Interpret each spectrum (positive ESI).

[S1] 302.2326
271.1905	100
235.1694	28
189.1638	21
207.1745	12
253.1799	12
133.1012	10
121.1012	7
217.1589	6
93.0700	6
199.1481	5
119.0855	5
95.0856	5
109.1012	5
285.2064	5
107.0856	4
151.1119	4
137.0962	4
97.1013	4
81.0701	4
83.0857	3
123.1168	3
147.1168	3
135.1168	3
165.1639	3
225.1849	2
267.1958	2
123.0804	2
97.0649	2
Composition C16H32NO4+; not identified further. Confidence 1.00. Observed at 9.8 min.
Fragment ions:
- 285.2064 = C16H29O4+
- 271.1905 = C15H27O4+
- 253.1799 = C15H25O3+
- 235.1694 = C15H23O2+
- 217.1589 = C15H21O+
- 207.1745 = C14H23O+
- 199.1481 = C15H19+
- 189.1638 = C14H21+
- 151.1119 = C10H15O+
- 137.0962 = C9H13O+
- 133.1012 = C10H13+
- 119.0855 = C9H11+
- 109.1012 = C8H13+
- 107.0856 = C8H11+
- 97.1013 = C7H13+
- 95.0856 = C7H11+
- 93.0700 = C7H9+

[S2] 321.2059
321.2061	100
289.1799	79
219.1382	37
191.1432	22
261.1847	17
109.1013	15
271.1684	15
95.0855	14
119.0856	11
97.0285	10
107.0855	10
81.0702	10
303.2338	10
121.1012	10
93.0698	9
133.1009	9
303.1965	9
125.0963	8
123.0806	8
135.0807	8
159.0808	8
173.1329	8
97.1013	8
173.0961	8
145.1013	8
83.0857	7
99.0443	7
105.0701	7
Composition C19H29O4+; not identified further. Confidence 1.00. Observed at 9.6 min.
Fragment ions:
- 321.2061 = C19H29O4+ (precursor)
- 303.1965 = C19H27O3+
- 289.1799 = C18H25O3+
- 261.1847 = C17H25O2+
- 219.1382 = C14H19O2+
- 191.1432 = C13H19O+
- 173.1329 = C13H17+
- 173.0961 = C12H13O+
- 159.0808 = C11H11O+
- 145.1013 = C11H13+
- 135.0807 = C9H11O+
- 133.1009 = C10H13+
- 125.0963 = C8H13O+
- 123.0806 = C8H11O+
- 119.0856 = C9H11+
- 109.1013 = C8H13+
- 107.0855 = C8H11+
- 105.0701 = C8H9+
- 99.0443 = C5H7O2+
- 97.1013 = C7H13+
- 97.0285 = C5H5O2+
- 95.0855 = C7H11+
- 93.0698 = C7H9+
- 83.0857 = C6H11+
- 81.0702 = C6H9+

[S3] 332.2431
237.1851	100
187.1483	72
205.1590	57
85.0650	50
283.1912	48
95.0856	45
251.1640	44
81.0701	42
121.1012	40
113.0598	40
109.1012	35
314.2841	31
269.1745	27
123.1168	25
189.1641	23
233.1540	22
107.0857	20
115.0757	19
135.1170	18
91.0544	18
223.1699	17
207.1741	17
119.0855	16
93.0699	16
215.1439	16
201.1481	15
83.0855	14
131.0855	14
Likely formula C17H30O5 ([M+NH4]+, ion C17H34NO5+). Confidence 0.94. Observed at 9.6 min.
Fragment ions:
- 283.1912 = C16H27O4+
- 269.1745 = C15H25O4+
- 251.1640 = C15H23O3+
- 237.1851 = C15H25O2+
- 233.1540 = C15H21O2+
- 223.1699 = C14H23O2+
- 215.1439 = C15H19O+
- 207.1741 = C14H23O+
- 205.1590 = C14H21O+
- 201.1481 = C11H21O3+
- 189.1641 = C14H21+
- 187.1483 = C14H19+
- 135.1170 = C10H15+
- 131.0855 = C10H11+
- 123.1168 = C9H15+
- 119.0855 = C9H11+
- 115.0757 = C6H11O2+
- 113.0598 = C6H9O2+
- 109.1012 = C8H13+
- 107.0857 = C8H11+
- 95.0856 = C7H11+
- 93.0699 = C7H9+
- 91.0544 = C7H7+
- 85.0650 = C5H9O+
- 83.0855 = C6H11+
- 81.0701 = C6H9+

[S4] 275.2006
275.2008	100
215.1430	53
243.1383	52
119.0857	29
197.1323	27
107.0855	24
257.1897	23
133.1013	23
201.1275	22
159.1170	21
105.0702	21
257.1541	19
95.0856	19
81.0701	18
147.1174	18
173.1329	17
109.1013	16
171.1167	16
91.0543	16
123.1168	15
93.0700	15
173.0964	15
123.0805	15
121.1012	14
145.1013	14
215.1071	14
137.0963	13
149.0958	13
Composition C18H27O2+; not identified further. Confidence 1.00. Observed at 9.6 min.
Fragment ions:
- 275.2008 = C18H27O2+ (precursor)
- 257.1897 = C18H25O+
- 215.1430 = C15H19O+
- 201.1275 = C14H17O+
- 197.1323 = C15H17+
- 173.1329 = C13H17+
- 173.0964 = C12H13O+
- 171.1167 = C13H15+
- 159.1170 = C12H15+
- 149.0958 = C10H13O+
- 147.1174 = C11H15+
- 145.1013 = C11H13+
- 137.0963 = C9H13O+
- 133.1013 = C10H13+
- 123.1168 = C9H15+
- 123.0805 = C8H11O+
- 119.0857 = C9H11+
- 109.1013 = C8H13+
- 107.0855 = C8H11+
- 105.0702 = C8H9+
- 95.0856 = C7H11+
- 93.0700 = C7H9+
- 91.0543 = C7H7+
- 81.0701 = C6H9+

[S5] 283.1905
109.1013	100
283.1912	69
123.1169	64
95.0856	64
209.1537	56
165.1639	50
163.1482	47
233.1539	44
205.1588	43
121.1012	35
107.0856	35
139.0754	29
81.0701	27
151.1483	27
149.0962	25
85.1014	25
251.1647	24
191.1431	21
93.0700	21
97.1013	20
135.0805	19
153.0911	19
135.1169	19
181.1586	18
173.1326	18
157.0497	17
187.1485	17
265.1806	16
Composition C16H27O4+; not identified further. Confidence 1.00. Observed at 9.7 min.
Fragment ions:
- 283.1912 = C16H27O4+ (precursor)
- 265.1806 = C16H25O3+
- 251.1647 = C15H23O3+
- 233.1539 = C15H21O2+
- 209.1537 = C13H21O2+
- 205.1588 = C14H21O+
- 191.1431 = C13H19O+
- 187.1485 = C14H19+
- 181.1586 = C12H21O+
- 173.1326 = C13H17+
- 165.1639 = C12H21+
- 163.1482 = C12H19+
- 157.0497 = C7H9O4+
- 153.0911 = C9H13O2+
- 151.1483 = C11H19+
- 149.0962 = C10H13O+
- 139.0754 = C8H11O2+
- 135.1169 = C10H15+
- 135.0805 = C9H11O+
- 123.1169 = C9H15+
- 109.1013 = C8H13+
- 107.0856 = C8H11+
- 97.1013 = C7H13+
- 95.0856 = C7H11+
- 93.0700 = C7H9+
- 85.1014 = C6H13+
- 81.0701 = C6H9+

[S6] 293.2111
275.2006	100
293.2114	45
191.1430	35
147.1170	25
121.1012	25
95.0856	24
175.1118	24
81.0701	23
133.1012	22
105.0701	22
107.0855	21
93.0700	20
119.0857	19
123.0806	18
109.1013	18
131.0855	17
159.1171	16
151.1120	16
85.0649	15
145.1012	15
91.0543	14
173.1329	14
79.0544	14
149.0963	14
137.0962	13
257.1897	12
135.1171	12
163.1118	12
Composition C18H29O3+; not identified further. Confidence 0.99. Observed at 9.8 min.
Fragment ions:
- 293.2114 = C18H29O3+ (precursor)
- 275.2006 = C18H27O2+
- 257.1897 = C18H25O+
- 191.1430 = C13H19O+
- 175.1118 = C12H15O+
- 173.1329 = C13H17+
- 163.1118 = C11H15O+
- 159.1171 = C12H15+
- 151.1120 = C10H15O+
- 149.0963 = C10H13O+
- 147.1170 = C11H15+
- 145.1012 = C11H13+
- 137.0962 = C9H13O+
- 135.1171 = C10H15+
- 133.1012 = C10H13+
- 131.0855 = C10H11+
- 123.0806 = C8H11O+
- 119.0857 = C9H11+
- 109.1013 = C8H13+
- 107.0855 = C8H11+
- 105.0701 = C8H9+
- 95.0856 = C7H11+
- 93.0700 = C7H9+
- 91.0543 = C7H7+
- 85.0649 = C5H9O+
- 81.0701 = C6H9+
- 79.0544 = C6H7+

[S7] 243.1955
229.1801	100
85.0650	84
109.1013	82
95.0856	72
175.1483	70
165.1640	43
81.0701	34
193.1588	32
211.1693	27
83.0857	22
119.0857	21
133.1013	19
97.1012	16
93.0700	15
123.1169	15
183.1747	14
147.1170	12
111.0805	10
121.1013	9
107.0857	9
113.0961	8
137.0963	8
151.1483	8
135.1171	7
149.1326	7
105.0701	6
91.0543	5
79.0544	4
Composition C14H27O3+; not identified further. Confidence 1.00. Observed at 9.9 min.
Fragment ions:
- 229.1801 = C13H25O3+
- 211.1693 = C13H23O2+
- 193.1588 = C13H21O+
- 183.1747 = C12H23O+
- 175.1483 = C13H19+
- 165.1640 = C12H21+
- 151.1483 = C11H19+
- 149.1326 = C11H17+
- 147.1170 = C11H15+
- 133.1013 = C10H13+
- 123.1169 = C9H15+
- 119.0857 = C9H11+
- 113.0961 = C7H13O+
- 111.0805 = C7H11O+
- 109.1013 = C8H13+
- 107.0857 = C8H11+
- 105.0701 = C8H9+
- 97.1012 = C7H13+
- 95.0856 = C7H11+
- 93.0700 = C7H9+
- 91.0543 = C7H7+
- 85.0650 = C5H9O+
- 83.0857 = C6H11+
- 81.0701 = C6H9+
- 79.0544 = C6H7+

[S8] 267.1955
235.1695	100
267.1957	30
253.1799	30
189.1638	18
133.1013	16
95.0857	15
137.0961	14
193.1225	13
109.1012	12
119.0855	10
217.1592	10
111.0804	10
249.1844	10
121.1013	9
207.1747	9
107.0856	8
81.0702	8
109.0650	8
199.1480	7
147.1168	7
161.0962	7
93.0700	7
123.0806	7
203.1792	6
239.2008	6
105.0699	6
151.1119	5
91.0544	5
Composition C16H27O3+; not identified further. Confidence 1.00. Observed at 9.6 min.
Fragment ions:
- 267.1957 = C16H27O3+ (precursor)
- 253.1799 = C15H25O3+
- 249.1844 = C16H25O2+
- 239.2008 = C15H27O2+
- 235.1695 = C15H23O2+
- 217.1592 = C15H21O+
- 207.1747 = C14H23O+
- 203.1792 = C15H23+
- 199.1480 = C15H19+
- 193.1225 = C12H17O2+
- 189.1638 = C14H21+
- 151.1119 = C10H15O+
- 147.1168 = C11H15+
- 137.0961 = C9H13O+
- 133.1013 = C10H13+
- 123.0806 = C8H11O+
- 119.0855 = C9H11+
- 111.0804 = C7H11O+
- 109.1012 = C8H13+
- 109.0650 = C7H9O+
- 107.0856 = C8H11+
- 105.0699 = C8H9+
- 95.0857 = C7H11+
- 93.0700 = C7H9+
- 91.0544 = C7H7+
- 81.0702 = C6H9+

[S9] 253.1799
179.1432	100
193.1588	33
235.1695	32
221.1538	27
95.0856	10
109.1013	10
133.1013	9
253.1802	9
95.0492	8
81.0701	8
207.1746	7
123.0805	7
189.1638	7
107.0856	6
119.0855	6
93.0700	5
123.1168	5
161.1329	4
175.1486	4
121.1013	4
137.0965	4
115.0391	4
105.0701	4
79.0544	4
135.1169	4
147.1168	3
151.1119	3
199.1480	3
Level 3: related to the [M+H]+ ion of Methyl jasmonate, CCC=CCC1C(=O)CCC1CC(=O)OC, with +C2H4 (+28.0313 Da). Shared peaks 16, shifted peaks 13. Formula C15H24O3, [M+H]+. Treat the relationship as a lead only. Possibly an in-source product of S8. Observed at 9.6 min.
Fragment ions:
- 253.1802 = C15H25O3+ (precursor)
- 235.1695 = C15H23O2+
- 221.1538 = C14H21O2+
- 193.1588 = C13H21O+
- 189.1638 = C14H21+
- 179.1432 = C12H19O+
- 175.1486 = C13H19+
- 161.1329 = C12H17+
- 151.1119 = C10H15O+
- 147.1168 = C11H15+
- 137.0965 = C9H13O+
- 135.1169 = C10H15+
- 133.1013 = C10H13+
- 123.1168 = C9H15+
- 123.0805 = C8H11O+
- 119.0855 = C9H11+
- 109.1013 = C8H13+
- 107.0856 = C8H11+
- 105.0701 = C8H9+
- 95.0856 = C7H11+
- 95.0492 = C6H7O+
- 93.0700 = C7H9+
- 81.0701 = C6H9+
- 79.0544 = C6H7+

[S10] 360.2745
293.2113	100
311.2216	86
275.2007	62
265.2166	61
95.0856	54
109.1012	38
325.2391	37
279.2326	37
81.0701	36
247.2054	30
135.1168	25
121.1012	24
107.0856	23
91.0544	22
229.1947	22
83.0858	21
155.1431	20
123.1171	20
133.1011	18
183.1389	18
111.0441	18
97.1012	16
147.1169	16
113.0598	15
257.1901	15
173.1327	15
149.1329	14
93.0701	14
Likely formula C19H34O5 ([M+NH4]+, ion C19H38NO5+). Confidence 0.96. Observed at 9.7 min.
Fragment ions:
- 311.2216 = C18H31O4+
- 293.2113 = C18H29O3+
- 279.2326 = C18H31O2+
- 275.2007 = C18H27O2+
- 265.2166 = C17H29O2+
- 257.1901 = C18H25O+
- 247.2054 = C17H27O+
- 229.1947 = C17H25+
- 183.1389 = C11H19O2+
- 173.1327 = C13H17+
- 155.1431 = C10H19O+
- 149.1329 = C11H17+
- 147.1169 = C11H15+
- 135.1168 = C10H15+
- 133.1011 = C10H13+
- 123.1171 = C9H15+
- 113.0598 = C6H9O2+
- 111.0441 = C6H7O2+
- 109.1012 = C8H13+
- 107.0856 = C8H11+
- 97.1012 = C7H13+
- 95.0856 = C7H11+
- 93.0701 = C7H9+
- 91.0544 = C7H7+
- 83.0858 = C6H11+
- 81.0701 = C6H9+

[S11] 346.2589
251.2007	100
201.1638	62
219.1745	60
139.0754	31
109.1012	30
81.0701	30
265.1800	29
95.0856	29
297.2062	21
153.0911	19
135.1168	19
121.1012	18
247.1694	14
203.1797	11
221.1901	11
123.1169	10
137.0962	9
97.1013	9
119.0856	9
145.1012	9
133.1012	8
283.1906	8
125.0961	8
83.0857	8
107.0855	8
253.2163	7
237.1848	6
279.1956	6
Composition C18H36NO5+; not identified further. Confidence 1.00. Observed at 9.8 min.
Fragment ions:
- 297.2062 = C17H29O4+
- 283.1906 = C16H27O4+
- 279.1956 = C17H27O3+
- 265.1800 = C16H25O3+
- 253.2163 = C16H29O2+
- 251.2007 = C16H27O2+
- 247.1694 = C16H23O2+
- 237.1848 = C15H25O2+
- 221.1901 = C15H25O+
- 219.1745 = C15H23O+
- 203.1797 = C15H23+
- 201.1638 = C15H21+
- 153.0911 = C9H13O2+
- 145.1012 = C11H13+
- 139.0754 = C8H11O2+
- 137.0962 = C9H13O+
- 135.1168 = C10H15+
- 133.1012 = C10H13+
- 125.0961 = C8H13O+
- 123.1169 = C9H15+
- 119.0856 = C9H11+
- 109.1012 = C8H13+
- 107.0855 = C8H11+
- 97.1013 = C7H13+
- 95.0856 = C7H11+
- 83.0857 = C6H11+
- 81.0701 = C6H9+

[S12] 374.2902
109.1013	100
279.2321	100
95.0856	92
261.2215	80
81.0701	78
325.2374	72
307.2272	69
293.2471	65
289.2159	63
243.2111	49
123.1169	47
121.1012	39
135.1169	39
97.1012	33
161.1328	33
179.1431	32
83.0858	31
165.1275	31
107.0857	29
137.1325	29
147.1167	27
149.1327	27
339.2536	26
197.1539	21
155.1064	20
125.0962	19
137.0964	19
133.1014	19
Composition C20H40NO5+; not identified further. Confidence 1.00. Observed at 9.9 min.
Fragment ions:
- 339.2536 = C20H35O4+
- 325.2374 = C19H33O4+
- 307.2272 = C19H31O3+
- 293.2471 = C19H33O2+
- 289.2159 = C19H29O2+
- 279.2321 = C18H31O2+
- 261.2215 = C18H29O+
- 243.2111 = C18H27+
- 197.1539 = C12H21O2+
- 179.1431 = C12H19O+
- 165.1275 = C11H17O+
- 161.1328 = C12H17+
- 155.1064 = C9H15O2+
- 149.1327 = C11H17+
- 147.1167 = C11H15+
- 137.1325 = C10H17+
- 137.0964 = C9H13O+
- 135.1169 = C10H15+
- 133.1014 = C10H13+
- 125.0962 = C8H13O+
- 123.1169 = C9H15+
- 109.1013 = C8H13+
- 107.0857 = C8H11+
- 97.1012 = C7H13+
- 95.0856 = C7H11+
- 83.0858 = C6H11+
- 81.0701 = C6H9+

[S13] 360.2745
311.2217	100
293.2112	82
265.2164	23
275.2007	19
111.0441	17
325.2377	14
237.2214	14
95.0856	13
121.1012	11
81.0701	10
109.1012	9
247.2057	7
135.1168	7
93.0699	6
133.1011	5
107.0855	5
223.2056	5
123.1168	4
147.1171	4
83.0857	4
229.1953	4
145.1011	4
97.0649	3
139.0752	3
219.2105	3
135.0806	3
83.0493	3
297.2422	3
Composition C19H38NO5+; not identified further. Confidence 1.00. Observed at 9.9 min.
Fragment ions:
- 325.2377 = C19H33O4+
- 311.2217 = C18H31O4+
- 293.2112 = C18H29O3+
- 275.2007 = C18H27O2+
- 265.2164 = C17H29O2+
- 247.2057 = C17H27O+
- 237.2214 = C16H29O+
- 223.2056 = C15H27O+
- 147.1171 = C11H15+
- 135.1168 = C10H15+
- 133.1011 = C10H13+
- 123.1168 = C9H15+
- 111.0441 = C6H7O2+
- 109.1012 = C8H13+
- 107.0855 = C8H11+
- 95.0856 = C7H11+
- 93.0699 = C7H9+
- 81.0701 = C6H9+

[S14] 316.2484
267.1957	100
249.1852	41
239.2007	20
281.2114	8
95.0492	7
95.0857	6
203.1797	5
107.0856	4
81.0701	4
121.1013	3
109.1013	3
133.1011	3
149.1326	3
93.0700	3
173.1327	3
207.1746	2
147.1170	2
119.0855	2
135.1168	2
Composition C17H34NO4+; not identified further. Confidence 1.00. Observed at 9.7 min.
Fragment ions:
- 281.2114 = C17H29O3+
- 267.1957 = C16H27O3+
- 249.1852 = C16H25O2+
- 239.2007 = C15H27O2+
- 203.1797 = C15H23+
- 107.0856 = C8H11+
- 95.0857 = C7H11+
- 95.0492 = C6H7O+
- 81.0701 = C6H9+

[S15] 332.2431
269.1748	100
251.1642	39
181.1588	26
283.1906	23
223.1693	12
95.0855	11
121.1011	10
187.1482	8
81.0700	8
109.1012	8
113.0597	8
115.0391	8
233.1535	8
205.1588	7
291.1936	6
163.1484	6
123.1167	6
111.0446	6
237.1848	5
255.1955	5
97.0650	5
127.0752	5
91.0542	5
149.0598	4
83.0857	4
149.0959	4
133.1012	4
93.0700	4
Likely formula C17H30O5 ([M+NH4]+, ion C17H34NO5+). Confidence 0.95. Observed at 9.7 min.
Fragment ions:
- 283.1906 = C16H27O4+
- 269.1748 = C15H25O4+
- 255.1955 = C15H27O3+
- 251.1642 = C15H23O3+
- 237.1848 = C15H25O2+
- 233.1535 = C15H21O2+
- 223.1693 = C14H23O2+
- 205.1588 = C14H21O+
- 187.1482 = C14H19+
- 181.1588 = C12H21O+
- 163.1484 = C12H19+
- 149.0959 = C10H13O+
- 149.0598 = C9H9O2+
- 133.1012 = C10H13+
- 127.0752 = C7H11O2+
- 123.1167 = C9H15+
- 115.0391 = C5H7O3+
- 113.0597 = C6H9O2+
- 111.0446 = C6H7O2+
- 109.1012 = C8H13+
- 97.0650 = C6H9O+
- 95.0855 = C7H11+
- 93.0700 = C7H9+
- 91.0542 = C7H7+
- 83.0857 = C6H11+
- 81.0700 = C6H9+

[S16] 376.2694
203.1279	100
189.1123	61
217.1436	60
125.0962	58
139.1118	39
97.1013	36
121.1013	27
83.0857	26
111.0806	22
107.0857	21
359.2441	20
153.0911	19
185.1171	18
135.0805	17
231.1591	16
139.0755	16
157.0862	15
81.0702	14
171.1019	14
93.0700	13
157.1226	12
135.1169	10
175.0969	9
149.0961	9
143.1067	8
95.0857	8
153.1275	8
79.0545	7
Likely formula C19H34O6 ([M+NH4]+, ion C19H38NO6+). Confidence 0.87. Observed at 9.6 min.
Fragment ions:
- 359.2441 = C19H35O6+
- 231.1591 = C12H23O4+
- 217.1436 = C11H21O4+
- 203.1279 = C10H19O4+
- 189.1123 = C9H17O4+
- 185.1171 = C10H17O3+
- 175.0969 = C8H15O4+
- 171.1019 = C9H15O3+
- 157.1226 = C9H17O2+
- 157.0862 = C8H13O3+
- 153.1275 = C10H17O+
- 153.0911 = C9H13O2+
- 149.0961 = C10H13O+
- 143.1067 = C8H15O2+
- 139.1118 = C9H15O+
- 139.0755 = C8H11O2+
- 135.1169 = C10H15+
- 135.0805 = C9H11O+
- 125.0962 = C8H13O+
- 111.0806 = C7H11O+
- 107.0857 = C8H11+
- 97.1013 = C7H13+
- 95.0857 = C7H11+
- 93.0700 = C7H9+
- 83.0857 = C6H11+
- 81.0702 = C6H9+
- 79.0545 = C6H7+

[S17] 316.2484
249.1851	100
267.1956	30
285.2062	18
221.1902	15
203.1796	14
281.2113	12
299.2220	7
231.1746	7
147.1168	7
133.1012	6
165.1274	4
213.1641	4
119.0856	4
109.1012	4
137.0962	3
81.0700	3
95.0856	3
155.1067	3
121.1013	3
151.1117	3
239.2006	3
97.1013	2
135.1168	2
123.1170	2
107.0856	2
Composition C17H34NO4+; not identified further. Confidence 1.00. Observed at 9.9 min.
Fragment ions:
- 299.2220 = C17H31O4+
- 285.2062 = C16H29O4+
- 281.2113 = C17H29O3+
- 267.1956 = C16H27O3+
- 249.1851 = C16H25O2+
- 231.1746 = C16H23O+
- 221.1902 = C15H25O+
- 213.1641 = C16H21+
- 203.1796 = C15H23+
- 165.1274 = C11H17O+
- 147.1168 = C11H15+
- 133.1012 = C10H13+

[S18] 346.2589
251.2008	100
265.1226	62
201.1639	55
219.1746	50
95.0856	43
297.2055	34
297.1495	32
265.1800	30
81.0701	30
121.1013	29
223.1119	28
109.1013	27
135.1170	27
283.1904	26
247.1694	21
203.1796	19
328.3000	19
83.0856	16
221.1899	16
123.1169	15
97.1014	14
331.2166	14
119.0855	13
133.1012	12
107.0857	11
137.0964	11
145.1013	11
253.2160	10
Likely formula C18H32O5 ([M+NH4]+, ion C18H36NO5+). Confidence 0.95. Observed at 9.9 min.
Fragment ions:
- 297.2055 = C17H29O4+
- 283.1904 = C16H27O4+
- 265.1800 = C16H25O3+
- 253.2160 = C16H29O2+
- 251.2008 = C16H27O2+
- 247.1694 = C16H23O2+
- 221.1899 = C15H25O+
- 219.1746 = C15H23O+
- 203.1796 = C15H23+
- 201.1639 = C15H21+
- 145.1013 = C11H13+
- 137.0964 = C9H13O+
- 135.1170 = C10H15+
- 133.1012 = C10H13+
- 123.1169 = C9H15+
- 119.0855 = C9H11+
- 109.1013 = C8H13+
- 107.0857 = C8H11+
- 97.1014 = C7H13+
- 95.0856 = C7H11+
- 83.0856 = C6H11+
- 81.0701 = C6H9+

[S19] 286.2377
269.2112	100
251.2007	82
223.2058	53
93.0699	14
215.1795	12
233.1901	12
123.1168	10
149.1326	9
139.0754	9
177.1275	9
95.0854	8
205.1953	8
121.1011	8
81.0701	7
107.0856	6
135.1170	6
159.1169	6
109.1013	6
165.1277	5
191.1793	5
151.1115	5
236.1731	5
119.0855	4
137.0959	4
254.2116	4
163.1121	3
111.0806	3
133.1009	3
Composition C16H32NO3+; not identified further. Confidence 1.00. Observed at 9.7 min.
Fragment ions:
- 269.2112 = C16H29O3+
- 251.2007 = C16H27O2+
- 233.1901 = C16H25O+
- 223.2058 = C15H27O+
- 215.1795 = C16H23+
- 205.1953 = C15H25+
- 191.1793 = C14H23+
- 151.1115 = C10H15O+
- 149.1326 = C11H17+
- 139.0754 = C8H11O2+
- 135.1170 = C10H15+
- 123.1168 = C9H15+
- 119.0855 = C9H11+
- 109.1013 = C8H13+
- 107.0856 = C8H11+
- 95.0854 = C7H11+
- 93.0699 = C7H9+
- 81.0701 = C6H9+

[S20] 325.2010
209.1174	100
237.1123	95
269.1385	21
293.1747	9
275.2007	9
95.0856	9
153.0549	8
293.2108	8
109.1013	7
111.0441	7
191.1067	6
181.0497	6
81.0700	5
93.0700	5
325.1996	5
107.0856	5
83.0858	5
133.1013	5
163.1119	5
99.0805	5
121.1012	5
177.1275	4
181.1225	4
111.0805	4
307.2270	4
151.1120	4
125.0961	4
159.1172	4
Best ion formula, uncertain: C18H29O5+. Confidence 0.84. Observed at 9.6 min.
Fragment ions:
- 325.1996 = C18H29O5+ (precursor)
- 293.1747 = C17H25O4+
- 269.1385 = C14H21O5+
- 237.1123 = C13H17O4+
- 209.1174 = C12H17O3+
- 191.1067 = C12H15O2+
- 181.1225 = C11H17O2+
- 181.0497 = C9H9O4+
- 177.1275 = C12H17O+
- 163.1119 = C11H15O+
- 153.0549 = C8H9O3+
- 133.1013 = C10H13+
- 111.0805 = C7H11O+
- 111.0441 = C6H7O2+
- 109.1013 = C8H13+
- 107.0856 = C8H11+
- 99.0805 = C6H11O+
- 95.0856 = C7H11+
- 93.0700 = C7H9+
- 83.0858 = C6H11+
- 81.0700 = C6H9+

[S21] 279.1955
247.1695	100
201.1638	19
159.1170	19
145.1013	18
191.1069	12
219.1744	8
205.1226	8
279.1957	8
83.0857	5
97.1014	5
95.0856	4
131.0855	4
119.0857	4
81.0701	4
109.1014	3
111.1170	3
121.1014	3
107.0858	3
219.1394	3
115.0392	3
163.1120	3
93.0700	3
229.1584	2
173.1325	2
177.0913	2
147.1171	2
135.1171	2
Composition C17H27O3+; not identified further. Confidence 1.00. Observed at 9.9 min.
Fragment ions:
- 279.1957 = C17H27O3+ (precursor)
- 247.1695 = C16H23O2+
- 219.1744 = C15H23O+
- 205.1226 = C13H17O2+
- 201.1638 = C15H21+
- 191.1069 = C12H15O2+
- 159.1170 = C12H15+
- 145.1013 = C11H13+
- 131.0855 = C10H11+
- 97.1014 = C7H13+
- 95.0856 = C7H11+
- 83.0857 = C6H11+

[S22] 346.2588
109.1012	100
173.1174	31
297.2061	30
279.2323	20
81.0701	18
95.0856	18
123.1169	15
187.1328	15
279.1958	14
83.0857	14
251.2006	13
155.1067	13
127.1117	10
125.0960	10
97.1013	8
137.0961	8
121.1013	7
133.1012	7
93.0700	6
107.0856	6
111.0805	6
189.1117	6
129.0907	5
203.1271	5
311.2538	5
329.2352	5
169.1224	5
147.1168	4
Composition C18H36NO5+; not identified further. Confidence 0.99. Observed at 9.7 min.
Fragment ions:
- 297.2061 = C17H29O4+
- 279.1958 = C17H27O3+
- 251.2006 = C16H27O2+
- 203.1271 = C10H19O4+
- 189.1117 = C9H17O4+
- 187.1328 = C10H19O3+
- 173.1174 = C9H17O3+
- 169.1224 = C10H17O2+
- 155.1067 = C9H15O2+
- 147.1168 = C11H15+
- 137.0961 = C9H13O+
- 133.1012 = C10H13+
- 129.0907 = C7H13O2+
- 127.1117 = C8H15O+
- 125.0960 = C8H13O+
- 123.1169 = C9H15+
- 111.0805 = C7H11O+
- 109.1012 = C8H13+
- 107.0856 = C8H11+
- 97.1013 = C7H13+
- 95.0856 = C7H11+
- 93.0700 = C7H9+
- 83.0857 = C6H11+
- 81.0701 = C6H9+

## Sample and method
Source given for the study: environmental samples
Material: algae extract 45% in marine DOM
Method: laboratory 1
Extract: PPL solid-phase extraction
Data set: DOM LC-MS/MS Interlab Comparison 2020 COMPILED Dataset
